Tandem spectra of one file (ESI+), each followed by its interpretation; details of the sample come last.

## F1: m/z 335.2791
1) 89.0598 [100%]
2) 133.0859 [28%]
3) 85.1013 [27%] C6H13+
4) 71.0858 [25%] C5H11+
5) 57.0704 [23%] C4H9+
6) 195.1227 [11%] C8H19O5+
7) 107.0703 [6%] C4H11O3+
8) 177.1123 [4%]
9) 151.0965 [4%]
10) 73.0651 [4%]
Assignment: Ion formula C18H39O5+; adduct and structure open. Class: Organooxygen compounds. Elutes at 6.3 min.

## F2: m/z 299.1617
1) 57.0704 [100%] C4H9+
2) 199.0728 [81%] C6H16O5P+
3) 101.0961 [67%] C6H13O+
4) 55.0547 [45%] C4H7+
5) 83.0856 [40%] C6H11+
6) 98.9841 [20%] H4O4P+
7) 299.1624 [18%] precursor
8) 143.0103 [17%] C2H8O5P+
9) 59.0496 [9%] C3H7O+
10) 124.9997 [5%]
Assignment: [M+H]+, C12H27O6P, CCCCOCCOP(=O)(O)OCCOCCCC, Bis(2-butoxyethyl) hydrogen phosphate [level 2]. Elutes at 6.6 min.

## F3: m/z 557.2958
1) 125.0961 [100%] C8H13O+
2) 189.1120 [84%] C9H17O4+
3) 97.1012 [78%] C7H13+
4) 83.0856 [72%] C6H11+
5) 227.1279 [55%] C12H19O4+
6) 175.0967 [41%] C8H15O4+
7) 111.0804 [37%] C7H11O+
8) 55.0547 [30%] C4H7+
9) 69.0702 [29%] C5H9+
10) 143.0702 [27%] C7H11O3+
Assignment: Ion formula C28H45O11+; adduct and structure open. Elutes at 5.2 min.

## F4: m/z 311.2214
1) 311.2179 [100%] precursor
2) 81.0701 [74%] C6H9+
3) 95.0855 [66%] C7H11+
4) 83.0857 [56%] C6H11+
5) 293.2155 [49%]
6) 93.0700 [48%] C7H9+
7) 109.1013 [43%] C8H13+
8) 69.0703 [42%] C5H9+
9) 107.0855 [38%] C8H11+
10) 71.0859 [37%]
Assignment: [M+H-H2O]+ of C18H32O5. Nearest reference: FA 18:2;O3; the fit is partial. The places of the oxygens and of any double bond are not determined. Elutes at 6.1 min.

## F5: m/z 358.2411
1) 297.2246 [100%] C18H33OS+ (loss of CH3NO2)
2) 83.0857 [70%] C6H11+
3) 69.0702 [65%] C5H9+
4) 97.1012 [64%] C7H13+
5) 95.0856 [38%] C7H11+
6) 81.0700 [38%] C6H9+
7) 263.2367 [35%] C18H31O+ (loss of CH5NO2S)
8) 111.1168 [33%] C8H15+
9) 358.2419 [32%] precursor
10) 245.2262 [30%] C18H29+
Assignment: Formula C19H35NO3S ([M+H]+), rings plus double bonds: 3. No structure assigned. Elutes at 5.2 min.

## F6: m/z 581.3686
1) 125.0960 [100%] C8H13O+
2) 97.1012 [81%] C7H13+
3) 227.1275 [72%] C12H19O4+
4) 189.1122 [62%] C9H17O4+
5) 107.0854 [43%] C8H11+
6) 81.0700 [40%] C6H9+
7) 67.0546 [36%] C5H7+
8) 83.0856 [35%] C6H11+
9) 109.1012 [35%] C8H13+
10) 79.0544 [33%] C6H7+
Assignment: Ion formula C32H53O9+; adduct and structure open. Elutes at 5.9 min.

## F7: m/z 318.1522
1) 192.0476 [100%] C10H10NOS+
2) 318.1511 [20%] precursor
3) 206.0633 [14%] C11H12NOS+
4) 180.0475 [7%] C9H10NOS+
5) 131.0731 [6%]
6) 194.0632 [5%] C10H12NOS+
7) 164.0530 [4%] C9H10NS+
8) 300.1403 [3%]
Assignment: Ion formula probably C18H24NO2S+. Elutes at 4.9 min.

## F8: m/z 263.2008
1) 263.2007 [100%] precursor
2) 95.0856 [82%] C7H11+
3) 109.1012 [77%] C8H13+
4) 81.0701 [66%] C6H9+
5) 107.0856 [48%] C8H11+
6) 121.1012 [48%] C9H13+
7) 135.1169 [47%] C10H15+
8) 245.2264 [42%]
9) 133.1012 [39%] C10H13+
10) 67.0546 [37%] C5H7+
Assignment: Level 3: related to the [M+H]+ ion of b-Caryophyllene oxide, C=C1CCC2OC2(C)CCC2C1CC2(C)C, with +C2H2O (+42.0106 Da). That gives C17H26O2 ([M+H]+). Probably an acetyl group added; the site is not known. Treat the relationship as a lead only. Elutes at 6.1 min.

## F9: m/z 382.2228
1) 149.0598 [100%] C9H9O2+
2) 155.1067 [54%] C9H15O2+
3) 199.1328 [37%] C11H19O3+
4) 95.0856 [17%] C7H11+
5) 105.0335 [9%] C7H5O+
6) 137.0961 [8%] C9H13O+
7) 109.1013 [8%] C8H13+
8) 119.0854 [5%] C9H11+
Assignment: Likely formula C20H28O6 ([M+NH4]+, ion C20H32NO6+). Class: Benzene and substituted derivatives. Elutes at 6.2 min.

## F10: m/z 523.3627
1) 125.0960 [100%] C8H13O+
2) 97.1012 [71%] C7H13+
3) 109.1011 [61%] C8H13+
4) 107.0855 [51%] C8H11+
5) 81.0701 [48%] C6H9+
6) 67.0546 [43%] C5H7+
7) 189.1120 [40%] C9H17O4+
8) 227.1278 [40%] C12H19O4+
9) 83.0857 [39%] C6H11+
10) 55.0546 [36%] C4H7+
Assignment: Ion formula probably C30H51O7+. Elutes at 5.9 min.

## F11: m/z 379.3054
1) 89.0597 [100%] C4H9O2+
2) 133.0859 [34%] C6H13O3+
3) 85.1013 [29%] C6H13+
4) 71.0858 [27%] C5H11+
5) 57.0704 [24%] C4H9+
6) 73.0651 [5%] C4H9O+
7) 177.1122 [5%] C8H17O4+
8) 239.1489 [4%] C10H23O6+
9) 83.0857 [3%]
Assignment: Ion formula C20H43O6+; adduct and structure open. Elutes at 6.3 min.

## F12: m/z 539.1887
1) 539.1888 [100%] precursor
2) 125.0962 [18%] C8H13O+
3) 97.1012 [17%] C7H13+
4) 227.1277 [15%] C12H19O4+
5) 189.1126 [12%] C9H17O4+
6) 107.0856 [10%] C8H11+
7) 109.1011 [10%] C8H13+
8) 67.0546 [9%] C5H7+
9) 81.0700 [9%] C6H9+
10) 93.0700 [8%] C7H9+
Assignment: Likely formula C27H32O10 ([M+Na]+, ion C27H32NaO10+). This ion alone may not settle the call. Elutes at 6.3 min.

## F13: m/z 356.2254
1) 60.0561 [100%]
2) 81.0700 [86%] C6H9+
3) 95.0855 [82%] C7H11+
4) 67.0546 [64%] C5H7+
5) 295.2090 [43%] C18H31OS+ (loss of CH3NO2)
6) 279.2317 [41%] C18H31O2+ (loss of CH3NOS)
7) 109.1012 [38%] C8H13+
8) 123.1168 [25%] C9H15+
9) 128.1433 [20%] C8H18N+
10) 69.0702 [18%] C5H9+
Assignment: Ion formula C19H34NO3S+; adduct and structure open. Elutes at 4.9 min.

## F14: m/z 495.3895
1) 89.0598 [100%] C4H9O2+
2) 57.0704 [51%] C4H9+
3) 133.0859 [48%] C6H13O3+
4) 71.0858 [44%] C5H11+
5) 85.1013 [33%] C6H13+
6) 177.1120 [9%] C8H17O4+
7) 97.1012 [9%] C7H13+
8) 69.0702 [7%] C5H9+
9) 111.1169 [5%] C8H15+
10) 83.0856 [5%] C6H11+
Assignment: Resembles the [M+H]+ spectrum of Laureth-5 (CCCCCCCCCCCCOCCOCCOCCOCCOCCO, m/z 407.3367); the precursor differs by +C4H8O2. Ion C26H55O8+, neutral C26H54O8. The formula is firmer than the structure. Elutes at 6.7 min.

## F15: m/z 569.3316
1) 125.0961 [100%] C8H13O+
2) 189.1121 [80%] C9H17O4+
3) 97.1012 [78%] C7H13+
4) 109.1012 [47%] C8H13+
5) 227.1277 [37%] C12H19O4+
6) 67.0546 [34%] C5H7+
7) 107.0855 [26%] C8H11+
8) 55.0547 [25%] C4H7+
9) 83.0856 [23%] C6H11+
10) 381.2272 [18%] C21H33O6+
Assignment: Precursor ion composition C30H49O10+; no structure assigned. Elutes at 6.0 min.

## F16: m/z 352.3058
1) 89.0597 [100%]
2) 133.0859 [36%]
3) 195.1227 [31%] C8H19O5+
4) 71.0858 [26%] C5H11+
5) 85.1012 [26%] C6H13+
6) 335.2797 [22%] C18H39O5+ (loss of NH3)
7) 57.0704 [21%] C4H9+
8) 107.0701 [10%] C4H11O3+
9) 81.0700 [9%] C6H9+
10) 67.0546 [8%] C5H7+
Assignment: Likely formula C18H38O5 ([M+NH4]+, ion C18H42NO5+). Elutes at 6.4 min.
Structure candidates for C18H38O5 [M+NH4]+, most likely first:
  0.44 2-[2-[2-(2-decoxyethoxy)ethoxy]ethoxy]ethanol, CCCCCCCCCCOCCOCCOCCOCCO
  0.04 2-[2-[2-[2-(8-methylnonoxy)ethoxy]ethoxy]ethoxy]ethanol, CC(C)CCCCCCCOCCOCCOCCOCCO
  0.52 not listed

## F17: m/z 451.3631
1) 89.0598 [100%]
2) 57.0704 [53%] C4H9+
3) 133.0859 [47%]
4) 71.0858 [46%] C5H11+
5) 85.1013 [36%] C6H13+
6) 177.1122 [11%]
7) 283.1747 [6%] C12H27O7+
8) 97.1012 [6%] C7H13+
9) 69.0702 [5%] C5H9+
10) 111.1168 [5%] C8H15+
Assignment: Ion formula C24H51O7+; adduct and structure open. Class: Organooxygen compounds. Elutes at 6.7 min.

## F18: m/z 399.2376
1) 109.1011 [100%] C8H13+
2) 125.0960 [72%] C8H13O+
3) 67.0545 [68%] C5H7+
4) 97.1011 [65%] C7H13+
5) 399.2382 [47%] precursor
6) 189.1120 [46%] C9H17O4+
7) 83.0856 [24%] C6H11+
8) 227.1276 [22%] C12H19O4+
9) 173.1171 [20%] C9H17O3+
10) 55.0547 [20%] C4H7+
Assignment: Ion formula C21H35O7+; adduct and structure open. Elutes at 5.0 min.

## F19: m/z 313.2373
1) 113.0960 [100%] C7H13O+
2) 85.1013 [80%] C6H13+
3) 95.0856 [70%] C7H11+
4) 109.1012 [54%] C8H13+
5) 81.0700 [52%] C6H9+
6) 97.1012 [43%] C7H13+
7) 93.0699 [38%] C7H9+
8) 313.2413 [36%]
9) 57.0704 [33%] C4H9+
10) 69.0701 [31%] C5H9+
Assignment: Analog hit: FA 18:2;O | [M+H]+ | delta +15.9949 | +O. Formula C18H32O4, [M+H]+. The formula is firmer than the structure. Elutes at 5.7 min.

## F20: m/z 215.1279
1) 215.1273 [100%] precursor
2) 97.1012 [25%] C7H13+
3) 125.0960 [19%] C8H13O+ (loss of C3H6O3)
4) 83.0856 [13%] C6H11+
5) 55.0547 [11%] C4H7+
6) 107.0855 [10%] C8H11+
7) 159.1167 [8%]
8) 67.0545 [6%] C5H7+
9) 173.1324 [6%]
10) 145.1009 [6%]
Assignment: Ion formula C11H19O4+; adduct and structure open. Elutes at 5.4 min.
Structure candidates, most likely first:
  0.16 Ethylene azelate, O=C1CCCCCCCC(=O)OCCO1 as [M+H]+
  0.08 9-(2-hydroxyethoxy)-9-oxononanoic acid, O=C(O)CCCCCCCC(=O)OCCO as [M+H-H2O]+ (in silico)
  0.76 not listed

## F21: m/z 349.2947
1) 89.0598 [100%]
2) 57.0704 [64%] C4H9+
3) 71.0858 [58%] C5H11+
4) 85.1013 [53%] C6H13+
5) 133.0859 [36%]
6) 195.1226 [25%] C8H19O5+
7) 83.0856 [8%] C6H11+
8) 177.1119 [7%]
9) 95.0855 [7%] C7H11+
10) 151.0965 [6%] C6H15O4+
Assignment: Likely formula C19H40O5 ([M+H]+, ion C19H41O5+). Class: Organooxygen compounds. Elutes at 6.5 min.
Structure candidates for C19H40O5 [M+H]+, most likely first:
  0.43 2-[2-[2-(2-undecoxyethoxy)ethoxy]ethoxy]ethanol, CCCCCCCCCCCOCCOCCOCCOCCO
  0.57 not listed

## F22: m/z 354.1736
1) 221.1536 [100%] C14H21O2+
2) 293.1568 [45%] C17H25O2S+ (loss of CH3NO2)
3) 311.1674 [34%] C17H27O3S+ (loss of HNCO)
4) 73.0109 [30%] C3H5S+
5) 237.1307 [18%] C14H21OS+
6) 295.1908 [16%] C17H27O4+ (loss of CHNS)
7) 167.0524 [9%] C9H11OS+
8) 135.0803 [9%] C9H11O+
9) 265.1618 [8%] C16H25OS+ (loss of C2H3NO3)
10) 354.1717 [8%] precursor
Assignment: Ion formula probably C18H28NO4S+. This ion alone may not settle the call. Elutes at 5.1 min.

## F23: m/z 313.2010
1) 153.0910 [100%] C9H13O2+
2) 97.0284 [90%] C5H5O2+
3) 139.0753 [37%] C8H11O2+
4) 95.0855 [33%] C7H11+
5) 113.0960 [23%] C7H13O+
6) 81.0701 [21%] C6H9+
7) 71.0495 [20%] C4H7O+
8) 93.0699 [18%] C7H9+
9) 67.0546 [18%] C5H7+
10) 111.0804 [16%] C7H11O+
Assignment: Ion formula C17H29O5+; adduct and structure open. Elutes at 5.0 min.

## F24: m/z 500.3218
1) 195.1015 [100%] C11H15O3+
2) 295.1901 [59%] C17H27O4+
3) 167.1067 [46%] C10H15O2+
4) 277.1800 [42%] C17H25O3+
5) 183.1014 [42%] C10H15O3+
6) 153.0910 [25%] C9H13O2+
7) 151.1118 [24%] C10H15O+
8) 125.0962 [20%] C8H13O+
9) 149.0963 [20%] C10H13O+
10) 259.1697 [20%] C17H23O2+
Assignment: Likely formula C26H42O8 ([M+NH4]+, ion C26H46NO8+). Elutes at 5.5 min.

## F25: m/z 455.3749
1) 97.1012 [100%] C7H13+
2) 455.3723 [90%] precursor
3) 57.0704 [86%] C4H9+
4) 71.0859 [80%] C5H11+
5) 125.0961 [74%] C8H13O+
6) 83.0857 [68%] C6H11+
7) 95.0856 [65%] C7H11+
8) 107.0856 [60%] C8H11+
9) 81.0701 [59%] C6H9+
10) 55.0547 [57%] C4H7+
Assignment: Level 3: related to MG 24:1, with +O -H2 (+13.9793 Da). So [M+H]+ of C27H50O5. Treat the relationship as a lead only. Elutes at 6.5 min.

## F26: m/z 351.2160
1) 351.2145 [100%] precursor
2) 107.0855 [20%] C8H11+
3) 81.0700 [20%] C6H9+
4) 151.1118 [17%] C10H15O+
5) 93.0699 [17%] C7H9+
6) 125.0961 [17%] C8H13O+
7) 95.0854 [16%] C7H11+
8) 163.1117 [14%] C11H15O+
9) 147.1168 [14%] C11H15+
10) 149.0961 [13%] C10H13O+
Assignment: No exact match. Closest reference: FA 18:3;O2 ([M+H-H2O]+ 293.2111), shifted by +58.0055 (+C2H2O2). That gives C20H31O5+. The scaffold is a hypothesis. Elutes at 5.1 min.

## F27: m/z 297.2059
1) 279.1956 [100%] C17H27O3+ (loss of H2O)
2) 153.0911 [22%] C9H13O2+
3) 81.0701 [22%] C6H9+
4) 99.0804 [19%] C6H11O+
5) 71.0857 [19%] C5H11+
6) 67.0546 [17%] C5H7+
7) 95.0855 [17%] C7H11+
8) 109.1012 [17%] C8H13+
9) 111.0805 [16%] C7H11O+
10) 125.0961 [14%] C8H13O+
Assignment: Likely formula C17H28O4 ([M+H]+, ion C17H29O4+). Elutes at 5.1 min.

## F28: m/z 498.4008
1) 89.0598 [100%] C4H9O2+
2) 133.0859 [66%] C6H13O3+
3) 57.0704 [44%] C4H9+
4) 71.0858 [43%] C5H11+
5) 85.1013 [40%] C6H13+
6) 177.1121 [18%] C8H17O4+
7) 83.0856 [11%] C6H11+
8) 481.3719 [9%] C25H53O8+ (loss of NH3)
9) 327.2012 [8%] C14H31O8+
10) 99.1169 [8%] C7H15+
Assignment: Likely formula C25H52O8 ([M+NH4]+, ion C25H56NO8+). Elutes at 6.4 min.
Structure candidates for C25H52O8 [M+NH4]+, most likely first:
  0.47 CCCCCCCCCCCOCCOCCOCCOCCOCCOCCOCCO
  0.53 not listed

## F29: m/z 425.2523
1) 425.2514 [100%] precursor
2) 227.1273 [38%] C12H19O4+
3) 163.1117 [37%] C11H15O+
4) 135.1166 [27%] C10H15+
5) 145.1009 [18%] C11H13+
6) 95.0853 [18%] C7H11+
7) 81.0700 [17%] C6H9+
8) 93.0697 [16%] C7H9+
9) 107.0855 [15%] C8H11+
10) 125.0960 [14%] C8H13O+
Assignment: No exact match. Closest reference: 2-[5-[2-[2-[5-(2-oxopropyl)oxolan-2-yl]propanoyloxy]butyl]oxolan-2-yl]propanoic acid, CCC(CC1CCC(C(C)C(=O)O)O1)OC(=O)C(C)C1CCC(CC(C)=O)O1 ([M+H-H2O]+ 381.2272), shifted by +44.0262 (+C2H4O). Ion formula C23H37O7+. The link is tentative. Elutes at 4.9 min.

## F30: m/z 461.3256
1) 125.0960 [100%] C8H13O+
2) 99.0440 [44%] C5H7O2+
3) 163.1114 [42%] C11H15O+
4) 107.0854 [40%] C8H11+
5) 127.1118 [39%] C8H15O+
6) 93.0698 [36%] C7H9+
7) 149.0961 [35%] C10H13O+
8) 95.0853 [31%] C7H11+
9) 81.0702 [30%] C6H9+
10) 147.1167 [30%] C11H15+
Assignment: Ion formula C28H45O5+; adduct and structure open. Elutes at 5.0 min.

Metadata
Source given for the study: environmental samples
Instrument: Q Exactive
Method: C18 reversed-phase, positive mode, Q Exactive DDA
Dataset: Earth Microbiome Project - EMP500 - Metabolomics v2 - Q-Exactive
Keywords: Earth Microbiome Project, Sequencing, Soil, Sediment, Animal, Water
